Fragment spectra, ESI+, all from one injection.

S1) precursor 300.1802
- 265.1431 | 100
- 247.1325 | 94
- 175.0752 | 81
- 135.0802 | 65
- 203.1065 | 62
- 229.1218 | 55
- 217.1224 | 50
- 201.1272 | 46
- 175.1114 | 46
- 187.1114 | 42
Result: Ion C15H26NO5+, likely [M+NH4]+ of C15H22O5; structure open. Confidence 0.99. Observed at 459 s.
Assigned peaks: 135.0802 = C9H11O+ | 175.1114 = C12H15O+ | 187.1114 = C13H15O+ | 201.1272 = C14H17O+ (loss of CH9NO4) | 203.1065 = C13H15O2+ (loss of C2H11NO3) | 217.1224 = C14H17O2+ (loss of CH9NO3) | 229.1218 = C15H17O2+ (loss of H9NO3) | 247.1325 = C15H19O3+ (loss of 2 H2O + NH3) | 265.1431 = C15H21O4+ (loss of H2O + NH3)

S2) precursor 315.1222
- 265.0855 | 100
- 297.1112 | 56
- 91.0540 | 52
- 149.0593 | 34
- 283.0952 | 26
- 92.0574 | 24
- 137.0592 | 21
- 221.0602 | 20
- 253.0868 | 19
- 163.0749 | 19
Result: Composition C18H19O5+; not identified further. Confidence 1.00. Observed at 449 s.
Assigned peaks: 91.0540 = C7H7+ | 137.0592 = C8H9O2+ | 149.0593 = C9H9O2+ | 163.0749 = C10H11O2+ | 221.0602 = C15H9O2+ (loss of C3H10O3) | 265.0855 = C17H13O3+ (loss of CH6O2) | 283.0952 = C17H15O4+ (loss of CH4O) | 297.1112 = C18H17O4+ (loss of H2O)

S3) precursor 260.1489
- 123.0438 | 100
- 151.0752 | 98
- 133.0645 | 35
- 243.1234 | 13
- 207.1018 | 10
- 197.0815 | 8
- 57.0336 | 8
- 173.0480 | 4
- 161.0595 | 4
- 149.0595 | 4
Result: Ion C12H22NO5+, likely [M+NH4]+ of C12H18O5; structure open. Confidence 0.98. Observed at 380 s.
Possible structures for C12H18O5 [M+NH4]+ (probability): OCCCc1ccc(OC(CO)CO)c(O)c1 (in silico) 0.10 | none of these 0.90
Assigned peaks: 57.0336 = C3H5O+ | 123.0438 = C7H7O2+ | 133.0645 = C9H9O+ | 151.0752 = C9H11O2+ | 197.0815 = C10H13O4+ (loss of C2H9NO) | 207.1018 = C12H15O3+ (loss of 2 H2O + NH3) | 243.1234 = C12H19O5+ (loss of NH3)

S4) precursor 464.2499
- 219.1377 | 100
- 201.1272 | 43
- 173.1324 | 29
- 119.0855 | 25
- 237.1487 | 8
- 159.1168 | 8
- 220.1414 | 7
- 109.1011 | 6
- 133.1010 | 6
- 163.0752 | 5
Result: Ion C21H38NO10+, likely [M+NH4]+ of C21H34O10; structure open. Confidence 0.95. Observed at 409 s.
Assigned peaks: 109.1011 = C8H13+ | 119.0855 = C9H11+ | 133.1010 = C10H13+ | 159.1168 = C12H15+ | 163.0752 = C10H11O2+ | 173.1324 = C13H17+ | 201.1272 = C14H17O+ | 219.1377 = C14H19O2+ | 237.1487 = C14H21O3+

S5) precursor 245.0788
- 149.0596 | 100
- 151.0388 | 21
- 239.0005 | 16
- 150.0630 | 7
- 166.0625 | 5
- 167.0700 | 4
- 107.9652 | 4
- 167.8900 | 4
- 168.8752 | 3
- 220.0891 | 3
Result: No annotation. Observed at 418 s.

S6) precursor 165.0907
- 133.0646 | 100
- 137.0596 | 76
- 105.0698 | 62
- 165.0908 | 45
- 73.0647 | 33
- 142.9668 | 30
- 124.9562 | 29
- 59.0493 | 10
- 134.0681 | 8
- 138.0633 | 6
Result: Composition C10H13O2+; not identified further. Confidence 1.00. Observed at 430 s.
Assigned peaks: 59.0493 = C3H7O+ | 73.0647 = C4H9O+ (loss of C6H4O) | 105.0698 = C8H9+ (loss of C2H4O2) | 133.0646 = C9H9O+ (loss of CH4O) | 137.0596 = C8H9O2+ (loss of C2H4) | 165.0908 = C10H13O2+ (precursor)

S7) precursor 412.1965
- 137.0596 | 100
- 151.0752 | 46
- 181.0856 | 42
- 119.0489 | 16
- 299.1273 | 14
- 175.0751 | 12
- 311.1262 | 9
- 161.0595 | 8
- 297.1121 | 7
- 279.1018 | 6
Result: Ion C20H30NO8+, likely [M+NH4]+ of C20H26O8; structure open. Confidence 0.99. Observed at 389 s.
Assigned peaks: 119.0489 = C8H7O+ | 137.0596 = C8H9O2+ | 151.0752 = C9H11O2+ | 161.0595 = C10H9O2+ | 175.0751 = C11H11O2+ | 181.0856 = C10H13O3+ | 279.1018 = C18H15O3+ | 297.1121 = C18H17O4+ | 299.1273 = C18H19O4+ | 311.1262 = C19H19O4+

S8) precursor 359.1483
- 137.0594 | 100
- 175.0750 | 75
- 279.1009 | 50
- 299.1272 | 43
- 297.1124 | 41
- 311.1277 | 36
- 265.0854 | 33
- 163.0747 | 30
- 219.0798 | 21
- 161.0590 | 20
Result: Composition C20H23O6+; not identified further. Confidence 1.00. Observed at 394 s.
Assigned peaks: 137.0594 = C8H9O2+ | 161.0590 = C10H9O2+ | 163.0747 = C10H11O2+ | 175.0750 = C11H11O2+ | 265.0854 = C17H13O3+ (loss of C3H10O3) | 279.1009 = C18H15O3+ (loss of C2H8O3) | 297.1124 = C18H17O4+ (loss of C2H6O2) | 299.1272 = C18H19O4+ (loss of C2H4O2) | 311.1277 = C19H19O4+ (loss of CH4O2)

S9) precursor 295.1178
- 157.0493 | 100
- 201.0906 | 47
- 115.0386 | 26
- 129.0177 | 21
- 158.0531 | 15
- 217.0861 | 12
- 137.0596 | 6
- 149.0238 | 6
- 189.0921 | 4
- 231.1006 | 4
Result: Ion C15H19O6+, likely [M+H]+ of C15H18O6; structure open. Confidence 0.90. Observed at 437 s.
Assigned peaks: 115.0386 = C5H7O3+ | 129.0177 = C5H5O4+ | 137.0596 = C8H9O2+ | 149.0238 = C8H5O3+ | 157.0493 = C7H9O4+ | 201.0906 = C13H13O2+ (loss of C2H6O4) | 217.0861 = C13H13O3+ (loss of C2H6O3) | 231.1006 = C14H15O3+ (loss of CH2O2 + H2O)

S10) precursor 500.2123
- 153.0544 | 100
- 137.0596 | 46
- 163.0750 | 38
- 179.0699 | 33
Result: Best ion formula, uncertain: C23H34NO11+. Confidence 0.88. Observed at 454 s.
Assigned peaks: 137.0596 = C8H9O2+ | 153.0544 = C8H9O3+ | 163.0750 = C10H11O2+ | 179.0699 = C10H11O3+

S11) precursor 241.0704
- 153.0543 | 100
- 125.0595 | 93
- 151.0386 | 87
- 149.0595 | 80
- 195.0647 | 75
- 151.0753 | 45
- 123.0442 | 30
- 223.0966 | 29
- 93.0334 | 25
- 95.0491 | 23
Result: Ion C11H13O6+, likely [M+H]+ of C11H12O6; structure open. Confidence 0.98. Observed at 448 s.
Assigned peaks: 93.0334 = C6H5O+ | 95.0491 = C6H7O+ | 123.0442 = C7H7O2+ | 125.0595 = C7H9O2+ | 149.0595 = C9H9O2+ (loss of C2H4O4) | 151.0386 = C8H7O3+ (loss of C3H6O3) | 151.0753 = C9H11O2+ (loss of C2H2O4) | 153.0543 = C8H9O3+ (loss of C3H4O3) | 195.0647 = C10H11O4+ (loss of CH2O2)

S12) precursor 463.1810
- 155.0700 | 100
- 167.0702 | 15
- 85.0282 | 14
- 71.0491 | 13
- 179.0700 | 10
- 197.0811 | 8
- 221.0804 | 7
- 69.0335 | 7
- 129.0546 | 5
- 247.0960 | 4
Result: Composition C20H31O12+; not identified further. Class: Organooxygen compounds. Confidence 1.00. Observed at 457 s.
Assigned peaks: 69.0335 = C4H5O+ | 71.0491 = C4H7O+ | 85.0282 = C4H5O2+ | 129.0546 = C6H9O3+ | 155.0700 = C8H11O3+ | 167.0702 = C9H11O3+ | 179.0700 = C10H11O3+ | 197.0811 = C10H13O4+ | 221.0804 = C12H13O4+ | 247.0960 = C14H15O4+

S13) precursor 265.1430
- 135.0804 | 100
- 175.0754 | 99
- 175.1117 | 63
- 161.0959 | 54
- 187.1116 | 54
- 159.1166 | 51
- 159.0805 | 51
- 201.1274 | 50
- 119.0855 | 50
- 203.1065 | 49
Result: Composition C15H21O4+; not identified further. Confidence 1.00. Observed at 458 s.
Assigned peaks: 119.0855 = C9H11+ | 135.0804 = C9H11O+ | 159.0805 = C11H11O+ | 159.1166 = C12H15+ | 161.0959 = C11H13O+ | 175.0754 = C11H11O2+ (loss of C4H10O2) | 175.1117 = C12H15O+ (loss of C3H6O3) | 187.1116 = C13H15O+ (loss of C2H6O3) | 201.1274 = C14H17O+ (loss of CH2O2 + H2O) | 203.1065 = C13H15O2+ (loss of C2H6O2)

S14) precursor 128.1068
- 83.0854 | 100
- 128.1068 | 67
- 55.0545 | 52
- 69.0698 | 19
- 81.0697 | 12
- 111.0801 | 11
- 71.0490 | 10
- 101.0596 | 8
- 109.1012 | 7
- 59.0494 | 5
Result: Composition C7H14NO+; not identified further. Confidence 0.99. Observed at 466 s.
Assigned peaks: 55.0545 = C4H7+ (loss of C3H7NO) | 59.0494 = C3H7O+ (loss of C4H7N) | 69.0698 = C5H9+ (loss of C2H5NO) | 71.0490 = C4H7O+ (loss of C3H7N) | 81.0697 = C6H9+ (loss of CH5NO) | 83.0854 = C6H11+ (loss of CH3NO) | 111.0801 = C7H11O+ (loss of NH3) | 128.1068 = C7H14NO+ (precursor)

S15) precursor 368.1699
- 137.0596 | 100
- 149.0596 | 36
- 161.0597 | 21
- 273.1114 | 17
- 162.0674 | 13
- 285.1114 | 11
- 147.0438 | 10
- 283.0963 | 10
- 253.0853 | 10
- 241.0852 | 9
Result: Ion C18H26NO7+, likely [M+NH4]+ of C18H22O7; structure open. Confidence 0.99. Observed at 441 s.
Assigned peaks: 137.0596 = C8H9O2+ | 147.0438 = C9H7O2+ | 149.0596 = C9H9O2+ | 161.0597 = C10H9O2+ | 162.0674 = C10H10O2+• | 241.0852 = C15H13O3+ | 253.0853 = C16H13O3+ | 273.1114 = C16H17O4+ (loss of C2H9NO3) | 283.0963 = C17H15O4+ (loss of CH11NO3) | 285.1114 = C17H17O4+ (loss of CH9NO3)

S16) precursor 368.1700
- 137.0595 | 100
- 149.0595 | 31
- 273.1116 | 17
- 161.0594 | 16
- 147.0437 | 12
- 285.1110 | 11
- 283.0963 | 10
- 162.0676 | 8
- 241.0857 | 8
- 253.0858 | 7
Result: Ion C18H26NO7+, likely [M+NH4]+ of C18H22O7; structure open. Confidence 0.99. Observed at 463 s.
Assigned peaks: 137.0595 = C8H9O2+ | 147.0437 = C9H7O2+ | 149.0595 = C9H9O2+ | 161.0594 = C10H9O2+ | 241.0857 = C15H13O3+ | 253.0858 = C16H13O3+ | 273.1116 = C16H17O4+ (loss of C2H9NO3) | 283.0963 = C17H15O4+ (loss of CH11NO3) | 285.1110 = C17H17O4+ (loss of CH9NO3)

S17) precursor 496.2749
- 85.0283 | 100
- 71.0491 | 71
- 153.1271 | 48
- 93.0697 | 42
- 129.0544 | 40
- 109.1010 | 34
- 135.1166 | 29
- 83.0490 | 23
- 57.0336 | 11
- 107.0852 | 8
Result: Ion C22H42NO11+, likely [M+NH4]+ of C22H38O11; structure open. Confidence 0.98. Observed at 467 s.
Assigned peaks: 57.0336 = C3H5O+ | 71.0491 = C4H7O+ | 83.0490 = C5H7O+ | 85.0283 = C4H5O2+ | 93.0697 = C7H9+ | 107.0852 = C8H11+ | 109.1010 = C8H13+ | 129.0544 = C6H9O3+ | 135.1166 = C10H15+ | 153.1271 = C10H17O+

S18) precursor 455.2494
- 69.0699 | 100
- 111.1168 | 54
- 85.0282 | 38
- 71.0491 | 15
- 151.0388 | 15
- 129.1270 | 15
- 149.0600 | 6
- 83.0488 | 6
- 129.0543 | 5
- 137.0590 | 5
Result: Ion C20H39O11+, likely [M+H]+ of C20H38O11; structure open. Class: Fatty Acyls. Confidence 0.96. Observed at 456 s.
Assigned peaks: 69.0699 = C5H9+ | 71.0491 = C4H7O+ | 83.0488 = C5H7O+ | 85.0282 = C4H5O2+ | 111.1168 = C8H15+ | 129.0543 = C6H9O3+ | 129.1270 = C8H17O+ | 137.0590 = C8H9O2+ | 149.0600 = C9H9O2+ | 151.0388 = C8H7O3+

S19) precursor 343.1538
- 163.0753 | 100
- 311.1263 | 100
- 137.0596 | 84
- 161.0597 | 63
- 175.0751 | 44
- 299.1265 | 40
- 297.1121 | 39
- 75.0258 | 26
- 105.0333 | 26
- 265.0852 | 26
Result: Composition C20H23O5+; not identified further. Confidence 1.00. Observed at 453 s.
Assigned peaks: 105.0333 = C7H5O+ | 137.0596 = C8H9O2+ | 161.0597 = C10H9O2+ | 163.0753 = C10H11O2+ | 175.0751 = C11H11O2+ | 265.0852 = C17H13O3+ (loss of C3H10O2) | 297.1121 = C18H17O4+ (loss of C2H6O) | 299.1265 = C18H19O4+ (loss of C2H4O) | 311.1263 = C19H19O4+ (loss of CH4O)

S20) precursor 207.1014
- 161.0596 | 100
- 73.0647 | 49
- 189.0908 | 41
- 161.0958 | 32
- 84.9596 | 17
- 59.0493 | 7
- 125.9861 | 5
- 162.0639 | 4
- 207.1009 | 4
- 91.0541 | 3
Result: Composition C12H15O3+; not identified further. Class: Benzofurans. Confidence 1.00. Observed at 453 s.
Assigned peaks: 59.0493 = C3H7O+ | 73.0647 = C4H9O+ | 161.0596 = C10H9O2+ (loss of C2H6O) | 161.0958 = C11H13O+ (loss of CH2O2) | 189.0908 = C12H13O2+ (loss of H2O) | 207.1009 = C12H15O3+ (precursor)

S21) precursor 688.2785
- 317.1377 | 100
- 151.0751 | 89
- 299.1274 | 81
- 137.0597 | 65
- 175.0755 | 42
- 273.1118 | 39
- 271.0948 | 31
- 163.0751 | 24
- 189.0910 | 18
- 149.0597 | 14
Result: Ion C31H46NO16+, likely [M+NH4]+ of C31H42O16; structure open. Confidence 0.98. Observed at 419 s.
Assigned peaks: 137.0597 = C8H9O2+ | 149.0597 = C9H9O2+ | 151.0751 = C9H11O2+ | 163.0751 = C10H11O2+ | 175.0755 = C11H11O2+ | 189.0910 = C12H13O2+ | 273.1118 = C16H17O4+ | 299.1274 = C18H19O4+ | 317.1377 = C18H21O5+

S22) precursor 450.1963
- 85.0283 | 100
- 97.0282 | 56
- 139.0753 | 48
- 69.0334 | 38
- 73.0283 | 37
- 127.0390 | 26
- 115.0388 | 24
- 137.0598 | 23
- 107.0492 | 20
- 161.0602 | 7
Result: Ion C19H32NO11+, likely [M+NH4]+ of C19H28O11; structure open. Class: Organooxygen compounds. Confidence 0.95. Observed at 462 s.
Possible structures for C19H28O11 [M+NH4]+ (probability): COc1cc(C)ccc1OC1OC(COC2OCC(O)C(O)C2O)C(O)C(O)C1O (in silico) 0.15 | none of these 0.85
Assigned peaks: 69.0334 = C4H5O+ | 73.0283 = C3H5O2+ | 85.0283 = C4H5O2+ | 97.0282 = C5H5O2+ | 107.0492 = C7H7O+ | 115.0388 = C5H7O3+ | 127.0390 = C6H7O3+ | 137.0598 = C8H9O2+ | 139.0753 = C8H11O2+ | 161.0602 = C10H9O2+

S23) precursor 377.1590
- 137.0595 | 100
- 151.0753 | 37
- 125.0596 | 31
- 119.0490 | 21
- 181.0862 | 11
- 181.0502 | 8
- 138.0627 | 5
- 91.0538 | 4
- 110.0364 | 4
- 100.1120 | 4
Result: Ion C20H25O7+, likely [M+H]+ of C20H24O7; structure open. Confidence 0.83. Observed at 404 s.
Assigned peaks: 91.0538 = C7H7+ | 119.0490 = C8H7O+ | 125.0596 = C7H9O2+ | 137.0595 = C8H9O2+ | 151.0753 = C9H11O2+ | 181.0502 = C9H9O4+ | 181.0862 = C10H13O3+

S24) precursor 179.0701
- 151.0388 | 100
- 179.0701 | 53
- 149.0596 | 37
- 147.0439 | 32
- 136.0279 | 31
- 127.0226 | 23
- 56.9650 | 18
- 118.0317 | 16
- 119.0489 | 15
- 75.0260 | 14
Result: Ion C10H11O3+, likely [M+H]+ of C10H10O3; structure open. Confidence 0.96. Observed at 418 s.
Assigned peaks: 119.0489 = C8H7O+ (loss of C2H4O2) | 147.0439 = C9H7O2+ (loss of CH4O) | 149.0596 = C9H9O2+ (loss of CH2O) | 151.0388 = C8H7O3+ (loss of C2H4) | 179.0701 = C10H11O3+ (precursor)

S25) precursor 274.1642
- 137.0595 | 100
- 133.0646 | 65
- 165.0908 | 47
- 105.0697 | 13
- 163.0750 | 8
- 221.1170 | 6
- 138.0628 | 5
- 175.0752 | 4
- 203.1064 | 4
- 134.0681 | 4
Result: Composition C13H24NO5+; not identified further. Confidence 0.99. Observed at 436 s.
Assigned peaks: 105.0697 = C8H9+ | 133.0646 = C9H9O+ | 137.0595 = C8H9O2+ | 163.0750 = C10H11O2+ | 165.0908 = C10H13O2+ | 175.0752 = C11H11O2+ (loss of C2H13NO3) | 203.1064 = C13H15O2+ (loss of H9NO3) | 221.1170 = C13H17O3+ (loss of 2 H2O + NH3)

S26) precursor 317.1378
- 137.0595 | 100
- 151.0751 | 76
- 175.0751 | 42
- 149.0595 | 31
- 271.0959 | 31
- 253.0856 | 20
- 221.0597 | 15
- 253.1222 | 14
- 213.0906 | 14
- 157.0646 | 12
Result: Composition C18H21O5+; not identified further. Confidence 1.00. Observed at 459 s.
Assigned peaks: 137.0595 = C8H9O2+ | 149.0595 = C9H9O2+ | 151.0751 = C9H11O2+ | 157.0646 = C11H9O+ | 175.0751 = C11H11O2+ | 213.0906 = C14H13O2+ | 221.0597 = C15H9O2+ (loss of C3H12O3) | 253.0856 = C16H13O3+ (loss of C2H8O2) | 253.1222 = C17H17O2+ (loss of CH2O2 + H2O) | 271.0959 = C16H15O4+ (loss of C2H6O)

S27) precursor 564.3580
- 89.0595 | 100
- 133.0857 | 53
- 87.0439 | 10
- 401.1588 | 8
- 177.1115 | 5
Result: dodecaethylene glycol, OCCOCCOCCOCCOCCOCCOCCOCCOCCOCCOCCOCCO; C24H50O13, [M+NH4]+. No standard was run. Class: Organooxygen compounds. Confidence 0.96. Observed at 471 s.
Possible structures for C24H50O13 [M+NH4]+ (probability): dodecaethylene glycol, OCCOCCOCCOCCOCCOCCOCCOCCOCCOCCOCCOCCO 0.96 | none of these 0.04
Assigned peaks: 87.0439 = C4H7O2+ | 89.0595 = C4H9O2+ (piece *CCOCCO) | 133.0857 = C6H13O3+ (piece *CCOCCOCCO) | 177.1115 = C8H17O4+ (piece *CCOCCOCCOCCO)

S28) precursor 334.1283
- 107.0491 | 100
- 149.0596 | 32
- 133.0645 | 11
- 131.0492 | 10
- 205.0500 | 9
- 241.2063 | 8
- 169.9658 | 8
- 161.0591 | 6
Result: Composition C17H20NO6+; not identified further. Confidence 0.98. Observed at 402 s.
Assigned peaks: 107.0491 = C7H7O+ | 131.0492 = C9H7O+ | 133.0645 = C9H9O+ | 149.0596 = C9H9O2+ | 161.0591 = C10H9O2+ | 205.0500 = C11H9O4+

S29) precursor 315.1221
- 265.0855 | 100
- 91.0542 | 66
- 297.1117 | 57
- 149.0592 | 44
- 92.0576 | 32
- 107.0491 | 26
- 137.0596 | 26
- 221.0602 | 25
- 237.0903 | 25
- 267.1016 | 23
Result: Composition C18H19O5+; not identified further. Confidence 1.00. Observed at 472 s.
Assigned peaks: 91.0542 = C7H7+ | 107.0491 = C7H7O+ | 137.0596 = C8H9O2+ | 149.0592 = C9H9O2+ | 221.0602 = C15H9O2+ (loss of C3H10O3) | 237.0903 = C16H13O2+ (loss of C2H6O3) | 265.0855 = C17H13O3+ (loss of CH6O2) | 267.1016 = C17H15O3+ (loss of CH4O2) | 297.1117 = C18H17O4+ (loss of H2O)

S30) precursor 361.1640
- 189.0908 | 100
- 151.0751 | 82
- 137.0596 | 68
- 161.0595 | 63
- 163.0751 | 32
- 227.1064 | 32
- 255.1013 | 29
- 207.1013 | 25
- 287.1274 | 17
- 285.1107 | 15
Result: Composition C20H25O6+; not identified further. Confidence 1.00. Observed at 460 s.
Assigned peaks: 137.0596 = C8H9O2+ | 151.0751 = C9H11O2+ | 161.0595 = C10H9O2+ | 163.0751 = C10H11O2+ | 189.0908 = C12H13O2+ | 207.1013 = C12H15O3+ | 227.1064 = C15H15O2+ | 255.1013 = C16H15O3+ | 287.1274 = C17H19O4+ (loss of C3H6O2)

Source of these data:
The study covers: Aspergillaceae sp., Meruliaceae sp.
Acquired on: Q Exactive Plus
Study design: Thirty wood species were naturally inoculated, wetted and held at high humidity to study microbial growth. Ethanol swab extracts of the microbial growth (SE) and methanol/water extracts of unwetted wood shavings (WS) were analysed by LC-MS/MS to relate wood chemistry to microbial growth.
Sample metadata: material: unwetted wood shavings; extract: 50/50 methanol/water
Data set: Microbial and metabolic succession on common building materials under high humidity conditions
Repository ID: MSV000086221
